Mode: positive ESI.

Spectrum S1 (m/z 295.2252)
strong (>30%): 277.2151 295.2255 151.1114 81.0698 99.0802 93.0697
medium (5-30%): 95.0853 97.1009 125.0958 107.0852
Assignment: Composition C18H31O3+; not identified further. Confidence 1.00. Eluted at 3.5 min.
Peak assignments: 295.2255: C18H31O3+ precursor | 277.2151: C18H29O2+ | 151.1114: C10H15O+ | 125.0958: C8H13O+ | 107.0852: C8H11+ | 99.0802: C6H11O+ | 97.1009: C7H13+ | 95.0853: C7H11+ | 93.0697: C7H9+ | 81.0698: C6H9+

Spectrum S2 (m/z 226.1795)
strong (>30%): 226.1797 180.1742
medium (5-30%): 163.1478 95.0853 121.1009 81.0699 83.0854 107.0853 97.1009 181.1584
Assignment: Level 3: related to the [M+H-H2O]+ ion of Brassylic acid, O=C(O)CCCCCCCCCCCC(=O)O, with +HN -O (-0.9840 Da). Ion formula C13H24NO2+. Treat the relationship as a lead only. Eluted at 3.4 min.
Peak assignments: 226.1797: C13H24NO2+ precursor | 181.1584: C12H21O+ | 180.1742: C12H22N+ | 163.1478: C12H19+ | 121.1009: C9H13+ | 107.0853: C8H11+ | 97.1009: C7H13+ | 95.0853: C7H11+ | 83.0854: C6H11+ | 81.0699: C6H9+

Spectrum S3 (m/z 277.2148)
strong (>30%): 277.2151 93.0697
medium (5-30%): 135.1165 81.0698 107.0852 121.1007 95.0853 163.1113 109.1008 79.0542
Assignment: Composition C18H29O2+; not identified further. Confidence 1.00. Eluted at 3.5 min.
Peak assignments: 277.2151: C18H29O2+ precursor | 163.1113: C11H15O+ | 135.1165: C10H15+ | 121.1007: C9H13+ | 109.1008: C8H13+ | 107.0852: C8H11+ | 95.0853: C7H11+ | 93.0697: C7H9+ | 81.0698: C6H9+ | 79.0542: C6H7+

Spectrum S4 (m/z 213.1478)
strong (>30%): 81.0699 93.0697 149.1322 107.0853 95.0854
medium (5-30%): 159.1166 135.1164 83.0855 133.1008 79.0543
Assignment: Composition C12H21O3+; not identified further. Confidence 1.00. Eluted at 3.5 min.
Peak assignments: 159.1166: C12H15+ | 149.1322: C11H17+ | 135.1164: C10H15+ | 133.1008: C10H13+ | 107.0853: C8H11+ | 95.0854: C7H11+ | 93.0697: C7H9+ | 83.0855: C6H11+ | 81.0699: C6H9+ | 79.0543: C6H7+

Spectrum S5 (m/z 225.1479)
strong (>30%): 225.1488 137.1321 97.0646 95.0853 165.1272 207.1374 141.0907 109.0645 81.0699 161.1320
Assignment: Composition C13H21O3+; not identified further. Confidence 0.99. Eluted at 3.4 min.
Peak assignments: 225.1488: C13H21O3+ precursor | 207.1374: C13H19O2+ | 165.1272: C11H17O+ | 161.1320: C12H17+ | 141.0907: C8H13O2+ | 137.1321: C10H17+ | 109.0645: C7H9O+ | 97.0646: C6H9O+ | 95.0853: C7H11+ | 81.0699: C6H9+

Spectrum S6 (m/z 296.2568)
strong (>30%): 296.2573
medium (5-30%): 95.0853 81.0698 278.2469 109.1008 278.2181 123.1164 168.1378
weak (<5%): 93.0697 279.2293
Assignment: Composition C18H34NO2+; not identified further. Confidence 1.00. Eluted at 3.5 min.
Peak assignments: 296.2573: C18H34NO2+ precursor | 278.2469: C18H32NO+ | 168.1378: C10H18NO+ | 123.1164: C9H15+ | 109.1008: C8H13+ | 95.0853: C7H11+ | 93.0697: C7H9+ | 81.0698: C6H9+

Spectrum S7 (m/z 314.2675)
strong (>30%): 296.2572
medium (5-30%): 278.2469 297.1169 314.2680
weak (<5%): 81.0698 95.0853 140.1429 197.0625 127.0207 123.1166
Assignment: Ion C18H36NO3+, likely [M+H]+ of C18H35NO3; structure open. Likely class: Fatty Acyls. Confidence 0.84. Eluted at 3.5 min.
Peak assignments: 314.2680: C18H36NO3+ precursor | 296.2572: C18H34NO2+ | 278.2469: C18H32NO+ | 81.0698: C6H9+

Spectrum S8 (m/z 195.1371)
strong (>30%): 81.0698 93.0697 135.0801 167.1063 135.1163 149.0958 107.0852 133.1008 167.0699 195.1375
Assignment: Composition C12H19O2+; not identified further. Confidence 1.00. Eluted at 3.5 min.
Peak assignments: 195.1375: C12H19O2+ precursor | 167.1063: C10H15O2+ | 149.0958: C10H13O+ | 135.1163: C10H15+ | 135.0801: C9H11O+ | 133.1008: C10H13+ | 107.0852: C8H11+ | 93.0697: C7H9+ | 81.0698: C6H9+

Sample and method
Species: Homo sapiens
Acquired on: Q Exactive
Preparation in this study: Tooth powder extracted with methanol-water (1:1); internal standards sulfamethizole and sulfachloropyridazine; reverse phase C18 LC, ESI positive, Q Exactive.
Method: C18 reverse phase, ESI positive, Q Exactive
Clinical group: no disease reported
Material: tooth powder
Extract: methanol-water (1:1)
Data set: phase2 1000 teeth
Tags: Teeth, Stains
